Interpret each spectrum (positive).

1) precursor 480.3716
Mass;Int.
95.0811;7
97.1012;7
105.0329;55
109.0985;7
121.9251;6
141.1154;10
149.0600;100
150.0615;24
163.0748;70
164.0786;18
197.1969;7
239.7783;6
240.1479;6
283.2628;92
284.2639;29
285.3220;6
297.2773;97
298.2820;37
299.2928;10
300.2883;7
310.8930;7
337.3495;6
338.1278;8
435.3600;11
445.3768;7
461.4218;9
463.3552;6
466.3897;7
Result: Likely formula C28H46O5 ([M+NH4]+, ion C28H50NO5+). tR 9.0 min.
Assigned peaks: 97.1012 = C7H13+; 105.0329 = C7H5O+; 149.0600 = C9H9O2+; 163.0748 = C10H11O2+; 283.2628 = C18H35O2+; 297.2773 = C19H37O2+; 299.2928 = C19H39O2+

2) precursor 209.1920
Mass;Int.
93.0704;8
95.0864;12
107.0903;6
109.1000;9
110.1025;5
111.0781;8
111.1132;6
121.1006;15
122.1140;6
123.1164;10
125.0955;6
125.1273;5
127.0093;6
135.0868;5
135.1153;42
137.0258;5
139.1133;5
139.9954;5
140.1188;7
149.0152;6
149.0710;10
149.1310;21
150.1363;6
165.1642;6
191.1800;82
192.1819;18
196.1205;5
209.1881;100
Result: The ion is C14H25O+. tR 6.5 min.
Assigned peaks: 93.0704 = C7H9+; 95.0864 = C7H11+; 109.1000 = C8H13+; 111.0781 = C7H11O+ (C7H14 lost); 121.1006 = C9H13+ (C5H12O lost); 123.1164 = C9H15+ (C5H10O lost); 125.0955 = C8H13O+ (C6H12 lost); 135.1153 = C10H15+ (C4H10O lost); 149.1310 = C11H17+ (C3H8O lost); 165.1642 = C12H21+ (C2H4O lost); 191.1800 = C14H23+ (H2O lost); 209.1881 = precursor

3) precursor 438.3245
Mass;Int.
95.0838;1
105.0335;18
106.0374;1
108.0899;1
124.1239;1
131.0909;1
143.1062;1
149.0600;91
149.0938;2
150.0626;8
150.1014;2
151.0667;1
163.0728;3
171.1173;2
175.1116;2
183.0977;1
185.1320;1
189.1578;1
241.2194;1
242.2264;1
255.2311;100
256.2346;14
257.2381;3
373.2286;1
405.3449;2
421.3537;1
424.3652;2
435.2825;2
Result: Likely formula C25H40O5 ([M+NH4]+, ion C25H44NO5+). tR 8.3 min.
Possible structures for C25H40O5 [M+NH4]+ (probability): 0.21 CCCCCCCCCCCCCC(=O)OCCOCCOC(=O)c1ccccc1 (in silico); 0.79 other
Assigned peaks: 105.0335 = C7H5O+; 149.0600 = C9H9O2+; 255.2311 = C16H31O2+

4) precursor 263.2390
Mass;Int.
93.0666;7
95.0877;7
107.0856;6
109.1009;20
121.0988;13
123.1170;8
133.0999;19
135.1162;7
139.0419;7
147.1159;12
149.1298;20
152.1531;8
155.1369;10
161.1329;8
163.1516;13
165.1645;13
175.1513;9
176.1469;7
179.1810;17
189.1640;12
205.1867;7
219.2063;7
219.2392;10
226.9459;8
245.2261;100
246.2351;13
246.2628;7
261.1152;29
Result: The ion is C18H31O+. tR 7.5 min.
Assigned peaks: 107.0856 = C8H11+; 109.1009 = C8H13+; 121.0988 = C9H13+; 123.1170 = C9H15+; 133.0999 = C10H13+; 135.1162 = C10H15+; 147.1159 = C11H15+; 149.1298 = C11H17+; 161.1329 = C12H17+; 165.1645 = C12H21+ (C6H10O lost); 189.1640 = C14H21+ (C4H10O lost); 245.2261 = C18H29+ (H2O lost)

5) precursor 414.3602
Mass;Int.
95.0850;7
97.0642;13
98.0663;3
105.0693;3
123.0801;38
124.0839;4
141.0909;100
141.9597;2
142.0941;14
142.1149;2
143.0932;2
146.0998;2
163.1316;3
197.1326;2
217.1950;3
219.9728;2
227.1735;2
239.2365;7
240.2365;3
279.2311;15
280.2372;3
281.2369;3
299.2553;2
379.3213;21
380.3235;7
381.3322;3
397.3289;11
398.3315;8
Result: Likely formula C24H44O4 ([M+NH4]+, ion C24H48NO4+). tR 8.3 min.
Assigned peaks: 95.0850 = C7H11+; 97.0642 = C6H9O+; 123.0801 = C8H11O+; 141.0909 = C8H13O2+; 239.2365 = C16H31O+; 379.3213 = C24H43O3+ (H2O + NH3 lost); 397.3289 = C24H45O4+ (NH3 lost)

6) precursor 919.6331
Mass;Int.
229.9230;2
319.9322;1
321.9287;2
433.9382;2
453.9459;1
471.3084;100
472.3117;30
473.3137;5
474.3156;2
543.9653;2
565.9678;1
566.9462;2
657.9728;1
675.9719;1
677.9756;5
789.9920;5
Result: The ion is C54H88NaO10+. Likely class: Steroids and steroid derivatives. tR 8.8 min.

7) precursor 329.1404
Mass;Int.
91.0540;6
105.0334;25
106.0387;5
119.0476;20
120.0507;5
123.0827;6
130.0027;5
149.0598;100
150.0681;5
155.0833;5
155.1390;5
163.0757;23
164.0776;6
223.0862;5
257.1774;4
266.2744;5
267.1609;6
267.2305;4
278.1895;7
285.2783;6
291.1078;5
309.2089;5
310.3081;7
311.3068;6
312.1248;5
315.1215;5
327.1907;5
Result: Likely formula C19H20O5 ([M+H]+, ion C19H21O5+). tR 5.7 min.
Assigned peaks: 91.0540 = C7H7+; 105.0334 = C7H5O+; 119.0476 = C8H7O+; 149.0598 = C9H9O2+; 155.0833 = C12H11+; 163.0757 = C10H11O2+; 315.1215 = C18H19O5+ (CH2 lost)

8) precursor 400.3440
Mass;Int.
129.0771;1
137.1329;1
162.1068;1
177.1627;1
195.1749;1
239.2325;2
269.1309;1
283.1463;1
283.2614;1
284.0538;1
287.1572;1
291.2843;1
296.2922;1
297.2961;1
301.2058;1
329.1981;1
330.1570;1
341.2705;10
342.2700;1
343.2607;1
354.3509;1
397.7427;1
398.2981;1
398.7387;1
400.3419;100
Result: The ion is C23H46NO4+. Likely class: Fatty Acyls. tR 5.9 min.
Assigned peaks: 137.1329 = C10H17+; 177.1627 = C13H21+; 195.1749 = C13H23O+; 283.2614 = C18H35O2+; 296.2922 = C19H38NO+; 341.2705 = C20H37O4+ (C3H9N lost); 400.3419 = precursor

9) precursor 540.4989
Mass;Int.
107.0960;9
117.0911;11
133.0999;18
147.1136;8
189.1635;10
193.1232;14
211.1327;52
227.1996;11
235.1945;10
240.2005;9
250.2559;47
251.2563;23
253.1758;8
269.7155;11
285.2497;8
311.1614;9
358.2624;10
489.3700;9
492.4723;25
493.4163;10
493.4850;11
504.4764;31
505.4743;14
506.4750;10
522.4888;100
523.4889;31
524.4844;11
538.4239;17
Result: The ion is C33H66NO4+. tR 9.5 min.
Assigned peaks: 117.0911 = C6H13O2+; 133.0999 = C10H13+; 189.1635 = C14H21+; 193.1232 = C12H17O2+; 211.1327 = C12H19O3+; 227.1996 = C14H27O2+; 253.1758 = C15H25O3+; 492.4723 = C32H62NO2+ (CH4O2 lost); 504.4764 = C33H62NO2+ (2 H2O lost); 522.4888 = C33H64NO3+ (H2O lost)

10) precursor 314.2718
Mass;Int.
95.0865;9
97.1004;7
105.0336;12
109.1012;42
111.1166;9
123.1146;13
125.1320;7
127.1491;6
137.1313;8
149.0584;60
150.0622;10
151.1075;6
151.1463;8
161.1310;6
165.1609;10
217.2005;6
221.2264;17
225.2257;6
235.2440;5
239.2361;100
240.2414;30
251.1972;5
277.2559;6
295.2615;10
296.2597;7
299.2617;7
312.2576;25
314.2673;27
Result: The ion is C18H36NO3+. tR 6.8 min.
Assigned peaks: 95.0865 = C7H11+; 97.1004 = C7H13+; 105.0336 = C7H5O+; 109.1012 = C8H13+; 111.1166 = C8H15+; 123.1146 = C9H15+; 125.1320 = C9H17+; 127.1491 = C9H19+; 137.1313 = C10H17+; 151.1463 = C11H19+; 161.1310 = C12H17+; 165.1609 = C12H21+; 221.2264 = C16H29+ (C2H7NO3 lost); 239.2361 = C16H31O+ (C2H5NO2 lost); 251.1972 = C16H27O2+ (C2H9NO lost); 296.2597 = C18H34NO2+ (H2O lost); 314.2673 = precursor

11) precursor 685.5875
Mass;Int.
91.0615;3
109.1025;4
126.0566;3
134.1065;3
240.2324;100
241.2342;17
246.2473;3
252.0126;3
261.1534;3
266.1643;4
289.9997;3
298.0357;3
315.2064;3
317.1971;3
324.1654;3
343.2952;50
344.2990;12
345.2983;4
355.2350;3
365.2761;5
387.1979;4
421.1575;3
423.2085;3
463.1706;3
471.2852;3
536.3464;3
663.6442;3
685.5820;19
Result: The ion is C38H77N4O6+. tR 4.6 min.
Assigned peaks: 240.2324 = C15H30NO+; 685.5820 = precursor

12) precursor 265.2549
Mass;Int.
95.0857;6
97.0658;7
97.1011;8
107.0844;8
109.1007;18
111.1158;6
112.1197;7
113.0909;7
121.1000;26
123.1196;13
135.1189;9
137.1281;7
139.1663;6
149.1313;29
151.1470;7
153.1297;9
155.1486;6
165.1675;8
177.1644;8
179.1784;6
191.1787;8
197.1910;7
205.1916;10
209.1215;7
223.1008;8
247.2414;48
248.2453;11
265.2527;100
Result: The ion is C18H33O+. tR 7.8 min.
Assigned peaks: 95.0857 = C7H11+; 97.0658 = C6H9O+; 97.1011 = C7H13+; 107.0844 = C8H11+; 109.1007 = C8H13+; 111.1158 = C8H15+; 121.1000 = C9H13+; 149.1313 = C11H17+; 151.1470 = C11H19+; 177.1644 = C13H21+ (C5H12O lost); 179.1784 = C13H23+ (C5H10O lost); 191.1787 = C14H23+ (C4H10O lost); 197.1910 = C13H25O+ (C5H8 lost); 205.1916 = C15H25+ (C3H8O lost); 247.2414 = C18H31+ (H2O lost); 265.2527 = precursor

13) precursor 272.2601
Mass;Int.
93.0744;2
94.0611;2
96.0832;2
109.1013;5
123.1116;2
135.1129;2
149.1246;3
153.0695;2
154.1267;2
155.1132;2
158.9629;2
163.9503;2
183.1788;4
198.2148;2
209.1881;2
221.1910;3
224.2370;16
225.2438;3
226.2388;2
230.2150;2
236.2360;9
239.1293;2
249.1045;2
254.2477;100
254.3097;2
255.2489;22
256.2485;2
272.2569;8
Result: Likely formula C16H33NO2 ([M+H]+, ion C16H34NO2+). tR 4.8 min.
Assigned peaks: 109.1013 = C8H13+; 224.2370 = C15H30N+ (CH4O2 lost); 236.2360 = C16H30N+ (2 H2O lost); 254.2477 = C16H32NO+ (H2O lost); 272.2569 = precursor

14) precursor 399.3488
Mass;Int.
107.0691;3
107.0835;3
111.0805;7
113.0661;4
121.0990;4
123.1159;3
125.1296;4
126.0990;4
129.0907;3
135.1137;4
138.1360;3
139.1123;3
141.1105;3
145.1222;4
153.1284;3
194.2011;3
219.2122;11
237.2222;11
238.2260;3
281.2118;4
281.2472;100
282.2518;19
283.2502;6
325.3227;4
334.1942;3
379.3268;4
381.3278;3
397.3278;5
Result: Likely formula C24H46O4 ([M+H]+, ion C24H47O4+). Likely class: Fatty Acyls. tR 8.7 min.
Possible structures for C24H46O4 [M+H]+ (probability): 0.21 CCCCCCC=CCCCCCCCC(=O)OCCOCCOCCCC (in silico); 0.79 other
Assigned peaks: 111.0805 = C7H11O+; 237.2222 = C16H29O+; 281.2472 = C18H33O2+

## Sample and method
Species: Homo sapiens
Mass spectrometer: maXis
Run details: material: skin swab
Dataset: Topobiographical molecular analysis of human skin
